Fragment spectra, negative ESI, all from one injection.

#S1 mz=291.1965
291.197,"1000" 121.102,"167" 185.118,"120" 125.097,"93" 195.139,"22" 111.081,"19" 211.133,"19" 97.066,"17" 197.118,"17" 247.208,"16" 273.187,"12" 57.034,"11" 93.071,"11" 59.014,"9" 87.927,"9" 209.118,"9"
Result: Ion formula C18H27O3-; adduct and structure open. Class: Fatty Acyls. Collision energy 27.5.
Peaks:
  291.197 C18H27O3- precursor
  273.187 C18H25O2-
  247.208 C17H27O-
  209.118 C12H17O3-
  197.118 C11H17O3-
  195.139 C12H19O2-
  185.118 C10H17O3-
  125.097 C8H13O-
  121.102 C9H13-
  111.081 C7H11O-
  97.066 C6H9O-
  93.071 C7H9-
  59.014 C2H3O2-
  57.034 C3H5O-

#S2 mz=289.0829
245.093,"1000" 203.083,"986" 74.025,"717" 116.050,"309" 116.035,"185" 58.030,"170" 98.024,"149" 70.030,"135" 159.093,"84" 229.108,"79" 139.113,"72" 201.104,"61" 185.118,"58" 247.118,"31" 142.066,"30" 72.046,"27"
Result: C14H13N2O5-; most likely C14H14N2O5 as [M-H]-. No structure assigned. Class: Carboxylic acids and derivatives. Collision energy 27.5.
Peaks:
  245.093 C13H13N2O3-
  203.083 C11H11N2O2-
  201.104 C12H13N2O-
  159.093 C10H11N2-
  116.050 C8H6N-
  116.035 C4H6NO3-
  98.024 C4H4NO2-
  74.025 C2H4NO2-
  70.030 C3H4NO-
  58.030 C2H4NO-
Ranked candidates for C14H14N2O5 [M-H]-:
  Malonyltryptophan, O=C(O)CC(=O)NC(Cc1c[nH]c2ccccc12)C(=O)O: 16%
  none of these: 84%

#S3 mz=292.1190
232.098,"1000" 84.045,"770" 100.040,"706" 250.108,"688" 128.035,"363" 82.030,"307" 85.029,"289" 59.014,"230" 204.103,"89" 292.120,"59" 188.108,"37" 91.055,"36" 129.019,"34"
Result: Ion formula C15H18NO5-; adduct and structure open. Collision energy 27.5.
Peaks:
  292.120 C15H18NO5- precursor
  250.108 C13H16NO4-
  232.098 C13H14NO3-
  204.103 C12H14NO2-
  128.035 C5H6NO3-
  100.040 C4H6NO2-
  85.029 C4H5O2-
  84.045 C4H6NO-
  82.030 C4H4NO-
  59.014 C2H3O2-

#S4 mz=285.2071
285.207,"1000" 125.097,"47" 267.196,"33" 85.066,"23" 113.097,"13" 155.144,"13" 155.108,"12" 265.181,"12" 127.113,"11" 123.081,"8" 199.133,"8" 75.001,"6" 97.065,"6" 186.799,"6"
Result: Ion formula C16H29O4-; adduct and structure open. Class: Fatty Acyls. Collision energy 27.5.
Peaks:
  285.207 C16H29O4- precursor
  267.196 C16H27O3-
  155.144 C10H19O-
  155.108 C9H15O2-
  127.113 C8H15O-
  125.097 C8H13O-
  123.081 C8H11O-
  113.097 C7H13O-
  97.065 C6H9O-
  85.066 C5H9O-

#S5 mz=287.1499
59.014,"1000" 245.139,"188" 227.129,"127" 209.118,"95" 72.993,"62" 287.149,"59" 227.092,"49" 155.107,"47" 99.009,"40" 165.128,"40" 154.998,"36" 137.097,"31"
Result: Ion formula C14H23O6-; adduct and structure open. Collision energy 27.5.
Peaks:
  287.149 C14H23O6- precursor
  245.139 C12H21O5-
  227.129 C12H19O4-
  227.092 C11H15O5-
  209.118 C12H17O3-
  165.128 C11H17O-
  155.107 C9H15O2-
  99.009 C4H3O3-
  72.993 C2HO3-
  59.014 C2H3O2-

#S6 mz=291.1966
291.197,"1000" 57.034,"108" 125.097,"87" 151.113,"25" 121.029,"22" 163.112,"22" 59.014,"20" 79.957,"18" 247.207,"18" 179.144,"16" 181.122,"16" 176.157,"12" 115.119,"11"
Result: Ion formula C18H27O3-; adduct and structure open. Collision energy 27.5.
Peaks:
  291.197 C18H27O3- precursor
  247.207 C17H27O-
  179.144 C12H19O-
  176.157 C13H20-•
  163.112 C11H15O-
  151.113 C10H15O-
  125.097 C8H13O-
  121.029 C7H5O2-
  59.014 C2H3O2-
  57.034 C3H5O-

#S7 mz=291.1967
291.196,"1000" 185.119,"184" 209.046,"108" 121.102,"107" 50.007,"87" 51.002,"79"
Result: Ion formula C18H27O3-; adduct and structure open. Collision energy 27.5.
Peaks:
  291.196 C18H27O3- precursor
  185.119 C10H17O3-
  121.102 C9H13-

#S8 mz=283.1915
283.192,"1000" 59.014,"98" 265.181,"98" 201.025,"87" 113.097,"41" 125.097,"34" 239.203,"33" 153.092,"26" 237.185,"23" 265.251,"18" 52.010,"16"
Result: Ion formula C16H27O4-; adduct and structure open. Collision energy 27.5.
Peaks:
  283.192 C16H27O4- precursor
  265.181 C16H25O3-
  239.203 C15H27O2-
  153.092 C9H13O2-
  125.097 C8H13O-
  113.097 C7H13O-
  59.014 C2H3O2-

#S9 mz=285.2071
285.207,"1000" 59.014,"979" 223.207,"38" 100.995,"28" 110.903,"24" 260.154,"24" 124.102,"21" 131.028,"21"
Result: Ion formula C16H29O4-; adduct and structure open. Collision energy 27.5.
Peaks:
  285.207 C16H29O4- precursor
  59.014 C2H3O2-

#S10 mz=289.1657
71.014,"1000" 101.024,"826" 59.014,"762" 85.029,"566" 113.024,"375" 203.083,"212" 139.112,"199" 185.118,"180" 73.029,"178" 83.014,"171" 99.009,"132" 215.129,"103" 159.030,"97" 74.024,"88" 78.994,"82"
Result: Ion formula C14H25O6-; adduct and structure open. Collision energy 27.5.
Peaks:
  215.129 C11H19O4-
  185.118 C10H17O3-
  159.030 C6H7O5-
  139.112 C9H15O-
  113.024 C5H5O3-
  101.024 C4H5O3-
  99.009 C4H3O3-
  85.029 C4H5O2-
  83.014 C4H3O2-
  73.029 C3H5O2-
  71.014 C3H3O2-
  59.014 C2H3O2-

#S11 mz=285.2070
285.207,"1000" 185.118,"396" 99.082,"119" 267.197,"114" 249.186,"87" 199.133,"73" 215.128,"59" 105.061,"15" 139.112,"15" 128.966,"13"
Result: Ion formula C16H29O4-; adduct and structure open. Collision energy 27.5.
Peaks:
  285.207 C16H29O4- precursor
  267.197 C16H27O3-
  249.186 C16H25O2-
  185.118 C10H17O3-
  99.082 C6H11O-

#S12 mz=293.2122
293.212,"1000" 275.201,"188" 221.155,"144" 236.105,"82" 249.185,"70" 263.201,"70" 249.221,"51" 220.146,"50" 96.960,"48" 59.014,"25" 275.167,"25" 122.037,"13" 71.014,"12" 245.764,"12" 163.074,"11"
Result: Ion formula C18H29O3-; adduct and structure open. Class: Fatty Acyls. Collision energy 27.5.
Peaks:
  293.212 C18H29O3- precursor
  275.201 C18H27O2-
  263.201 C17H27O2-
  221.155 C14H21O2-
  71.014 C3H3O2-
  59.014 C2H3O2-

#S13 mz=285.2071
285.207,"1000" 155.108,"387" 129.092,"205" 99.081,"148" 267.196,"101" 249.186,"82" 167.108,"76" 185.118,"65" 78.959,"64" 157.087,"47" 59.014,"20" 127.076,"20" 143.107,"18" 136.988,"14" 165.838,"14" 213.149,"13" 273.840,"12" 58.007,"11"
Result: Ion formula C16H29O4-; adduct and structure open. Collision energy 27.5.
Peaks:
  285.207 C16H29O4- precursor
  267.196 C16H27O3-
  249.186 C16H25O2-
  185.118 C10H17O3-
  167.108 C10H15O2-
  157.087 C8H13O3-
  155.108 C9H15O2-
  143.107 C8H15O2-
  129.092 C7H13O2-
  127.076 C7H11O2-
  99.081 C6H11O-
  59.014 C2H3O2-

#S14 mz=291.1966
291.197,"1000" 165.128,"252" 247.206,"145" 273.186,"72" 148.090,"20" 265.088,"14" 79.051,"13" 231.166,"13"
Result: Ion formula C18H27O3-; adduct and structure open. Class: Fatty Acyls. Collision energy 27.5.
Peaks:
  291.197 C18H27O3- precursor
  273.186 C18H25O2-
  247.206 C17H27O-
  165.128 C11H17O-

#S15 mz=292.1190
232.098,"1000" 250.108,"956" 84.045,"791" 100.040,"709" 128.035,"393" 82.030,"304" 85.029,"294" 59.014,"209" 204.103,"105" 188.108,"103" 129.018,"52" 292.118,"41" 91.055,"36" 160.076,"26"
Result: Ion formula C15H18NO5-; adduct and structure open. Collision energy 27.5.
Peaks:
  292.118 C15H18NO5- precursor
  250.108 C13H16NO4-
  232.098 C13H14NO3-
  204.103 C12H14NO2-
  188.108 C12H14NO-
  128.035 C5H6NO3-
  100.040 C4H6NO2-
  85.029 C4H5O2-
  84.045 C4H6NO-
  82.030 C4H4NO-
  59.014 C2H3O2-

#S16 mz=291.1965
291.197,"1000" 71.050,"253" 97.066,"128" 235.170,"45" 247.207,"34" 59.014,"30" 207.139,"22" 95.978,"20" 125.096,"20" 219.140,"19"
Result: Ion formula C18H27O3-; adduct and structure open. Class: Fatty Acyls. Collision energy 27.5.
Peaks:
  291.197 C18H27O3- precursor
  247.207 C17H27O-
  235.170 C15H23O2-
  219.140 C14H19O2-
  207.139 C13H19O2-
  97.066 C6H9O-
  71.050 C4H7O-
  59.014 C2H3O2-

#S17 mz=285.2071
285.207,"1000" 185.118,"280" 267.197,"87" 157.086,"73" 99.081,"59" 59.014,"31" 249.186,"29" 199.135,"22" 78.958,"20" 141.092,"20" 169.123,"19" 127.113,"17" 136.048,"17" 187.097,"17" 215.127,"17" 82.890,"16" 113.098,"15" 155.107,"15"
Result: Ion formula C16H29O4-; adduct and structure open. Collision energy 27.5.
Peaks:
  285.207 C16H29O4- precursor
  267.197 C16H27O3-
  249.186 C16H25O2-
  199.135 C11H19O3-
  187.097 C9H15O4-
  185.118 C10H17O3-
  169.123 C10H17O2-
  157.086 C8H13O3-
  155.107 C9H15O2-
  141.092 C8H13O2-
  127.113 C8H15O-
  113.098 C7H13O-
  99.081 C6H11O-
  59.014 C2H3O2-

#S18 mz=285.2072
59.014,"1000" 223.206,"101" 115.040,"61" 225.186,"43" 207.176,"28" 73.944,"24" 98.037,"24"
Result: Ion formula C16H29O4-; adduct and structure open. Collision energy 27.5.
Peaks:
  225.186 C14H25O2-
  115.040 C5H7O3-
  59.014 C2H3O2-

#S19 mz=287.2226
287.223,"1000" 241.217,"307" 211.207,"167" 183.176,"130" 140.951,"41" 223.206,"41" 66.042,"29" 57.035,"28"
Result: Ion formula C16H31O4-; adduct and structure open. Class: Fatty Acyls. Collision energy 27.5.
Peaks:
  287.223 C16H31O4- precursor
  241.217 C15H29O2-
  211.207 C14H27O-
  183.176 C12H23O-
  57.035 C3H5O-

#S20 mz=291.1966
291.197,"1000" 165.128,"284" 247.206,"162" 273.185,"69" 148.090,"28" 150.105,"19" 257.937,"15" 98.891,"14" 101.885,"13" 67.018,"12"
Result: Ion formula C18H27O3-; adduct and structure open. Class: Fatty Acyls. Collision energy 27.5.
Peaks:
  291.197 C18H27O3- precursor
  247.206 C17H27O-
  165.128 C11H17O-

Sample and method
Organism listed for the study: Selaginella moellendorffii
Instrument: Q Exactive
Title: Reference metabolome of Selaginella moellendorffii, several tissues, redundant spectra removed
